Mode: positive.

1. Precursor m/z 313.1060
197.0957	2
207.0797	4
211.0749	6	C14H11O2+
221.0957	7	C16H13O+
223.0750	2
225.0907	38	C15H13O2+
239.1060	6	C16H15O2+
249.0904	15	C17H13O2+
253.0854	84	C16H13O3+
254.0890	6
267.1009	34	C17H15O3+
268.1032	2
271.0961	6	C16H15O4+
277.0854	7	C18H13O3+
295.0955	100	C18H15O4+
295.1978	2
296.0990	6
313.1060	80	C18H17O5+ (precursor)
ID: Ion formula C18H17O5+; adduct and structure open. Eluted at 3.4 min.

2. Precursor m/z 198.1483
55.0546	4	C4H7+
67.0544	11	C5H7+
70.0652	3	C4H8N+
74.0965	14	C4H12N+
76.0393	11	C2H6NO2+
81.0698	11	C6H9+
84.0442	7	C4H6NO+
91.0542	44	C7H7+
95.0492	4	C6H7O+
95.0855	28	C7H11+
105.0700	3	C8H9+
109.1008	3	C8H13+
110.0602	4	C6H8NO+
138.0910	15	C8H12NO+
143.0856	3
152.1067	15	C9H14NO+
154.1223	16	C9H16NO+
154.1341	3
180.1381	51	C11H18NO+
181.1013	3
193.0371	3
198.1485	100	C11H20NO2+ (precursor)
ID: Ion formula C11H20NO2+; adduct and structure open. Eluted at 3.4 min.

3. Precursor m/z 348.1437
221.0959	6	C16H13O+
225.0903	6	C15H13O2+
249.0906	13	C17H13O2+
253.0850	7	C16H13O3+
267.1007	32	C17H15O3+
268.1036	3
277.0853	3
295.0954	100	C18H15O4+
296.0989	9
313.1064	8	C18H17O5+
ID: Ion formula C18H22NO6+; adduct and structure open. Eluted at 3.4 min.

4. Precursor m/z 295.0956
107.0489	3	C7H7O+
173.0593	2
207.0799	2	C15H11O+
221.0957	14	C16H13O+
225.0905	7	C15H13O2+
231.0791	1
239.1056	1
249.0904	25	C17H13O2+
250.0942	2
253.0853	2	C16H13O3+
267.1008	49	C17H15O3+
268.1038	3
277.0851	10	C18H13O3+
295.0955	100	C18H15O4+ (precursor)
ID: Ion formula C18H15O4+; adduct and structure open. Eluted at 3.4 min.

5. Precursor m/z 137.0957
55.0546	5	C4H7+
57.0339	2
57.0703	6	C4H9+
67.0545	46	C5H7+
69.0337	4	C4H5O+
69.0701	16	C5H9+
79.0543	8	C6H7+
81.0337	5	C5H5O+
81.0699	32	C6H9+
91.0542	11	C7H7+
93.0697	11	C7H9+
95.0490	44	C6H7O+
95.0854	42	C7H11+
96.0442	3
96.0886	2
107.0851	5	C8H11+
109.0646	6	C7H9O+
109.1010	36	C8H13+
110.1044	2
119.0853	8	C9H11+
122.0360	4
137.0959	100	C9H13O+ (precursor)
ID: Ion formula C9H13O+; adduct and structure open. Eluted at 3.4 min.

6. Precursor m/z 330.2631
56.0498	3
67.0545	6	C5H7+
84.0807	2
95.0854	5	C7H11+
97.1012	2
109.1009	7	C8H13+
126.1275	2
140.1068	9	C8H14NO+
144.1380	100	C8H18NO+
145.1418	3
154.1221	3
158.1173	24	C8H16NO2+
158.1534	6	C9H20NO+
168.1380	2
172.1329	10	C9H18NO2+
186.1484	5	C10H20NO2+
330.2625	9	C18H36NO4+ (precursor)
ID: Ion formula C18H36NO4+; adduct and structure open. Eluted at 3.4 min.

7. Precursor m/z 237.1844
55.0547	7	C4H7+
67.0545	14	C5H7+
69.0701	10	C5H9+
81.0699	34	C6H9+
83.0857	12	C6H11+
93.0699	8	C7H9+
95.0854	100	C7H11+
97.1009	9	C7H13+
107.0853	22	C8H11+
109.1010	66	C8H13+
121.1010	42	C9H13+
123.1166	26	C9H15+
131.0854	7
135.1171	10	C10H15+
137.1322	12	C10H17+
163.1117	10	C11H15O+
177.1269	14	C12H17O+
177.1636	24	C13H21+
188.0593	8
219.1378	10
219.1743	12	C15H23O+
237.1827	41	C15H25O2+ (precursor)
ID: Ion formula C15H25O2+; adduct and structure open. Eluted at 3.5 min.

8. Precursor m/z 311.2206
55.0182	29	C3H3O+
55.0546	24	C4H7+
67.0545	20	C5H7+
81.0699	42	C6H9+
83.0854	35	C6H11+
93.0699	17	C7H9+
95.0854	22	C7H11+
99.0802	19	C6H11O+
105.0697	20	C8H9+
107.0856	20	C8H11+
111.0802	100	C7H11O+
121.1012	28	C9H13+
125.0960	32	C8H13O+
133.1009	9	C10H13+
139.1118	15	C9H15O+
145.1008	13	C11H13+
147.1169	16	C11H15+
163.1118	14	C11H15O+
275.2004	17	C18H27O2+
292.1966	16
293.2123	26
311.2250	14
ID: Ion formula C18H31O4+; adduct and structure open. Eluted at 3.5 min.

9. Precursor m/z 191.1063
55.0183	6	C3H3O+
67.0544	9	C5H7+
79.0543	7	C6H7+
81.0699	8	C6H9+
91.0541	10	C7H7+
93.0698	16	C7H9+
105.0697	6	C8H9+
107.0490	6	C7H7O+
107.0854	13	C8H11+
111.0439	6	C6H7O2+
117.0697	7	C9H9+
119.0854	13	C9H11+
121.0645	7	C8H9O+
121.1010	16	C9H13+
131.0853	25	C10H11+
135.1166	17	C10H15+
145.1010	36	C11H13+
149.0960	7	C10H13O+
155.0852	8	C12H11+
163.1115	81	C11H15O+
173.0958	38	C12H13O+
191.1063	100	C12H15O2+ (precursor)
ID: Ion formula C12H15O2+; adduct and structure open. Eluted at 3.5 min.

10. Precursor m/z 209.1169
67.0544	12	C5H7+
79.0541	9	C6H7+
81.0699	25	C6H9+
83.0491	16	C5H7O+
91.0539	9	C7H7+
93.0698	20	C7H9+
99.0441	16	C5H7O2+
107.0852	9	C8H11+
111.0438	43	C6H7O2+
111.0803	15	C7H11O+
121.1010	10	C9H13+
125.0594	12	C7H9O2+
131.0852	16	C10H11+
135.1169	12	C10H15+
145.1009	17	C11H13+
149.0598	9	C9H9O2+
149.0959	31	C10H13O+
163.1114	35	C11H15O+
173.0956	17	C12H13O+
181.1218	11	C11H17O2+
191.1062	69	C12H15O2+
209.1167	100	C12H17O3+ (precursor)
ID: Ion formula C12H17O3+; adduct and structure open. Eluted at 3.5 min.

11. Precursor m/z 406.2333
53.0752	3
70.0654	5	C4H8N+
84.0808	19	C5H10N+
86.0963	54	C5H12N+
91.0537	4
100.0754	7	C5H10NO+
109.1011	4	C8H13+
112.1118	35	C7H14N+
124.1124	7	C8H14N+
127.0865	9	C6H11N2O+
139.0485	4
169.1336	50	C9H17N2O+
197.1273	8	C10H17N2O2+
213.1593	100	C11H21N2O2+
241.1553	16	C12H21N2O3+
255.7677	4
312.2131	5
388.4218	4
ID: Likely formula C21H31N3O5 ([M+H]+, ion C21H32N3O5+). Eluted at 3.5 min.

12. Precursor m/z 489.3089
70.0654	17	C4H8N+
72.0807	3
84.0809	7	C5H10N+
86.0964	100	C5H12N+
102.0545	3
104.0527	3
116.0705	38	C5H10NO2+
120.0803	35	C8H10N+
152.1908	3
161.1327	3
172.1164	4
175.1191	7	C6H15N4O2+
184.0616	3
199.1788	4
217.1371	12
229.1533	23	C11H21N2O3+
233.1642	69	C14H21N2O+
245.1322	5	C19H17+
245.1856	4
261.1594	50	C15H21N2O2+
273.0500	4
463.1435	3
ID: Likely formula C26H40N4O5 ([M+H]+, ion C26H41N4O5+). Likely class: Polypeptides. Eluted at 3.5 min.
Possible structures for C26H40N4O5 [M+H]+ (probability): CCC(C)C(N)C(=O)NC(Cc1ccccc1)C(=O)NC(C(=O)N1CCCC1C(=O)O)C(C)CC (in silico): 0.09 | CCC(C)C(N)C(=O)NC(Cc1ccccc1)C(=O)NC(CC(C)C)C(=O)N1CCCC1C(=O)O (in silico): 0.03 | CCC(C)C(NC(=O)C(Cc1ccccc1)NC(=O)C(N)CC(C)C)C(=O)N1CCCC1C(=O)O (in silico): 0.03 | something else: 0.85

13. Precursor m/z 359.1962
130.0653	4	C9H8N+
144.0811	5	C10H10N+
156.0811	3
159.0918	3
168.0798	5	C12H10N+
180.0806	6	C13H10N+
254.1548	4
272.1636	5	C17H22NO2+
280.1703	4
282.1474	5	C18H20NO2+
286.1786	9	C18H24NO2+
287.1750	6	C17H23N2O2+
296.1650	6	C19H22NO2+
298.1786	11	C19H24NO2+
306.1484	7	C20H20NO2+
313.1912	4	C19H25N2O2+
315.2056	7	C19H27N2O2+
324.1584	38	C20H22NO3+
325.1618	4
342.1696	100	C20H24NO4+
343.1729	9
359.1973	14	C20H27N2O4+ (precursor)
ID: Likely formula C20H26N2O4 ([M+H]+, ion C20H27N2O4+). Eluted at 3.6 min.
Possible structures for C20H26N2O4 [M+H]+ (probability): O=C(O)CCCCCCCC1NC(C(=O)O)Cc2c1[nH]c1ccccc21 (in silico): 0.17 | something else: 0.83

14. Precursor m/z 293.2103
67.0544	21	C5H7+
69.0701	25	C5H9+
71.0857	17	C5H11+
79.0543	19	C6H7+
81.0699	40	C6H9+
91.0541	20	C7H7+
93.0697	26	C7H9+
95.0490	34	C6H7O+
95.0853	35	C7H11+
99.0804	18	C6H11O+
105.0696	30	C8H9+
107.0853	25	C8H11+
109.0646	23	C7H9O+
119.0854	23	C9H11+
123.0802	52	C8H11O+
133.1010	23	C10H13+
137.0959	19	C9H13O+
151.1115	51	C10H15O+
165.1273	20	C11H17O+
177.1274	18	C12H17O+
275.1996	52	C18H27O2+
293.2094	100	C18H29O3+ (precursor)
ID: Ion formula C18H29O3+; adduct and structure open. Likely class: Fatty Acyls. Eluted at 3.6 min.

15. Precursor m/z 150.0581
56.0499	90	C3H6N+
61.0110	37	C2H5S+
67.0543	11	C5H7+
74.0602	8	C3H8NO+
79.0544	15
81.0335	6	C5H5O+
81.0699	22
87.0261	12	C4H7S+
91.0541	15
93.0698	42
95.0489	9
95.0854	8
102.0548	25	C4H8NO2+
104.0526	100	C4H10NS+
105.0697	15
107.0854	18
109.0645	6
121.0647	11
121.1011	9
123.0801	9
133.0315	61	C5H9O2S+
150.0575	8	C5H12NO2S+ (precursor)
ID: C5H11NO2S, seen as [M+H]+; assigned to Methionine, CSCCC(N)C(=O)O. Likely class: Carboxylic acids and derivatives. Eluted at 3.6 min.
Possible structures for C5H11NO2S [M+H]+ (probability): Methionine, CSCCC(N)C(=O)O: 0.98 | something else: 0.02

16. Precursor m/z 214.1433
70.0653	79	C4H8N+
71.0687	2
71.0858	3
81.0699	27	C6H9+
85.0646	2
93.0700	3
95.0850	2
99.0803	6	C6H11O+
105.0699	2
116.0704	100	C5H10NO2+
119.0854	3
131.0852	3
133.1010	3
135.1162	2
141.0006	3
143.0858	2
157.1006	2
159.1166	2
168.1378	6	C10H18NO+
171.1166	6
196.1340	2
214.1432	7	C11H20NO3+ (precursor)
ID: Likely formula C11H19NO3 ([M+H]+, ion C11H20NO3+). Likely class: Carboxylic acids and derivatives. Eluted at 3.6 min.
Possible structures for C11H19NO3 [M+H]+ (probability): 1-(4-methylpentanoyl)pyrrolidine-2-carboxylic acid, CC(C)CCC(=O)N1CCCC1C(=O)O (in silico): 0.11 | 1-hexanoylpyrrolidine-2-carboxylic acid, CCCCCC(=O)N1CCCC1C(=O)O: 0.08 | something else: 0.81

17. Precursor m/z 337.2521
81.0698	9	C6H9+
85.0648	7	C5H9O+
95.0854	6	C7H11+
107.0854	4	C8H11+
145.1011	4	C11H13+
155.0852	4	C12H11+
159.1166	4	C12H15+
171.1167	6	C13H15+
183.1166	8	C14H15+
197.1322	4	C15H17+
199.1473	6	C15H19+
209.1322	100	C16H17+
210.1356	9
211.1468	6
223.1485	5	C17H19+
227.1428	47	C16H19O+
237.1623	6
263.1791	4	C20H23+
293.2253	7	C22H29+
319.2415	52	C24H31+
320.2437	6
337.2519	87	C24H33O+ (precursor)
ID: Tentative composition C24H33O+. Eluted at 3.6 min.

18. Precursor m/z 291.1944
67.0545	11	C5H7+
79.0544	11	C6H7+
81.0699	22	C6H9+
91.0540	10	C7H7+
93.0697	17	C7H9+
95.0853	15	C7H11+
105.0698	12	C8H9+
107.0491	10	C7H7O+
107.0854	12	C8H11+
109.0646	13	C7H9O+
109.1010	10	C8H13+
117.0696	10	C9H9+
119.0854	17	C9H11+
121.0647	15	C8H9O+
131.0853	12	C10H11+
135.0800	16	C9H11O+
145.1012	14	C11H13+
147.0801	13	C10H11O+
149.0964	19	C10H13O+
166.0860	20
273.1842	31	C18H25O2+
291.1939	100	C18H27O3+ (precursor)
ID: Ion formula C18H27O3+; adduct and structure open. Eluted at 3.6 min.

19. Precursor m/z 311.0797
65.0389	2	C5H5+
68.0497	6
92.0493	6	C6H6N+ from *c1ccc(N)cc1
108.0442	38	C6H6NO+
127.0501	2	C5H7N2O2+
154.0609	4	C6H8N3O2+ from *Nc1cc(OC)nc(OC)n1
155.0686	5
156.0111	66	C6H6NO2S+ from *S(=O)(=O)c1ccc(N)cc1
156.0766	82	C6H10N3O2+ from *Nc1cc(OC)nc(OC)n1
157.0148	2
157.0799	2
173.0581	3
218.0228	13	C6H8N3O4S+ from *S(=O)(=O)Nc1cc(OC)nc(OC)n1
230.0792	4
236.0330	2
245.1028	17	C12H13N4O2+
311.0798	100	C12H15N4O4S+ (precursor)
ID: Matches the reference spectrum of Sulfadimethoxine. Formula C12H14N4O4S, ion [M+H]+, structure COc1cc(NS(=O)(=O)c2ccc(N)cc2)nc(OC)n1. Class: Benzenoids > Benzene and substituted derivatives. Eluted at 3.6 min.

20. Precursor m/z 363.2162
55.0546	6	C4H7+
67.0545	7	C5H7+
70.0655	5
81.0700	13	C6H9+
84.0808	9
91.0541	7	C7H7+
95.0852	8	C7H11+
98.9162	5
105.0699	9	C8H9+
119.0851	9	C9H11+
131.0851	8	C10H11+
133.1015	6	C10H13+
147.1167	45	C11H15+
159.1173	8	C12H15+
165.1265	5	C11H17O+
175.1116	100	C12H15O+
193.1219	70	C12H17O2+
217.1217	7	C14H17O2+
345.2076	41
346.2055	7
363.2177	68	C21H31O5+ (precursor)
ID: Ion formula C21H31O5+; adduct and structure open. Eluted at 3.7 min.
Possible structures for C21H30O5 [M+H]+ (probability): Poststerone, CC(=O)C1CCC2(O)C3=CC(=O)C4CC(O)C(O)CC4(C)C3CCC12C: 0.12 | Chaetopenoid D, CCC(C=CC=CC(=O)OC1C=CC2=CC(O)C(O)CC2(C)C1C)CO: 0.11 | something else: 0.77

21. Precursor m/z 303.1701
55.0546	9	C4H7+
81.0699	7	C6H9+
83.0853	19	C6H11+
95.0855	4
108.0805	21	C7H10N+
109.1012	3
124.0756	23	C7H10NO+
126.0911	31	C7H12NO+
131.0848	3
133.1009	4
136.0755	21	C8H10NO+
138.0908	3
150.0911	61	C9H12NO+
157.1015	3
159.1166	4
178.0861	35	C10H12NO2+
180.1016	100	C10H14NO2+
181.1046	4
275.1745	14	C16H23N2O2+
285.1561	3
285.1868	3
303.1668	14	C17H23N2O3+ (precursor)
ID: Ion formula C17H23N2O3+; adduct and structure open. Eluted at 3.7 min.

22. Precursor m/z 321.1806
55.0547	18	C4H7+
67.0546	8	C5H7+
81.0699	14	C6H9+
83.0855	19	C6H11+
93.0698	6	C7H9+
95.0489	14	C6H7O+
95.0854	10	C7H11+
105.0694	6	C8H9+
107.0853	6	C8H11+
108.0806	70	C7H10N+
109.1008	10	C8H13+
119.0856	5	C9H11+
126.0912	47	C7H12NO+
136.0758	26	C8H10NO+
150.0911	91	C9H12NO+
168.1018	100	C9H14NO2+
178.0859	82	C10H12NO2+
196.0958	24	C10H14NO3+
260.2006	5
261.1487	15	C16H21O3+
275.1743	39	C16H23N2O2+
303.1689	29	C17H23N2O3+
ID: Likely formula C17H24N2O4 ([M+H]+, ion C17H25N2O4+). Eluted at 3.7 min.

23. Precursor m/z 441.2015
72.0809	3
84.0808	2
89.1073	2
117.0332	2	C8H5O+
145.0282	26	C9H5O2+
177.0544	100	C10H9O3+ feruloyl acylium
178.0581	5
248.1289	4	C14H18NO3+ from *CCCCNC(=O)C=Cc1ccc(O)c(OC)c1
265.1542	27	C14H21N2O3+ from *NCCCCNC(=O)C=Cc1ccc(O)c(OC)c1
266.1584	2
ID: [M+H]+ of Diferuloyl putrescine (C24H28N2O6); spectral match. COc1cc(C=CC(=O)NCCCCNC(=O)C=Cc2ccc(O)c(OC)c2)ccc1O. Belongs to Benzenoids > Phenols. Eluted at 3.7 min.

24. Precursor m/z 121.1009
53.0390	6	C4H5+
55.0182	5
55.0546	8	C4H7+
65.0389	2
67.0544	18	C5H7+
79.0543	49	C6H7+
80.0576	2
91.0541	23	C7H7+
92.0574	2
93.0698	100	C7H9+
94.0731	3
95.0491	3
97.0076	7
103.0540	9
105.0696	14	C8H9+
119.0852	3
121.1010	69	C9H13+ (precursor)
ID: Ion formula C9H13+; adduct and structure open. Possibly formed in the source. Eluted at 3.7 min.

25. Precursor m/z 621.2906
122.0599	14	C7H8NO+
124.0761	15	C7H10NO+
140.0702	66	C7H10NO2+
148.0752	52	C9H10NO+
164.0704	55	C9H10NO2+
166.0860	72	C9H12NO2+
287.1381	63	C16H19N2O3+
291.1705	15	C16H23N2O3+
297.1216	38	C14H19NO6+•
298.1307	16	C17H18N2O3+•
311.1378	100	C18H19N2O3+
312.1448	29	C15H22NO6+
313.1532	91	C18H21N2O3+
337.1164	44	C19H17N2O4+
338.1241	26	C16H20NO7+
339.1339	63	C19H19N2O4+
436.2222	27	C25H30N3O4+
452.2166	61	C25H30N3O5+
462.2009	55	C26H28N3O5+
478.1938	22
577.2977	13
603.2811	14	C33H39N4O7+
ID: Likely formula C33H40N4O8 ([M+H]+, ion C33H41N4O8+). Likely class: Tetrapyrroles and derivatives. Eluted at 3.7 min.

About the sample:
Sample origin: Mus musculus
Instrument: Q Exactive
Sample: method: C18 reverse phase, positive mode, Q Exactive; sleep: ad libitum; extract: methanol-water (1:1); strain: C57BL/6N; material: stool; time: pre sleep deprivation; latitude and longitude as deposited: 42.06 N, 87.67 W; treatment: MV
Title: ONR Primary - Stool
Keywords: sleep, GNPS, ONR, Stool, Metabolomics
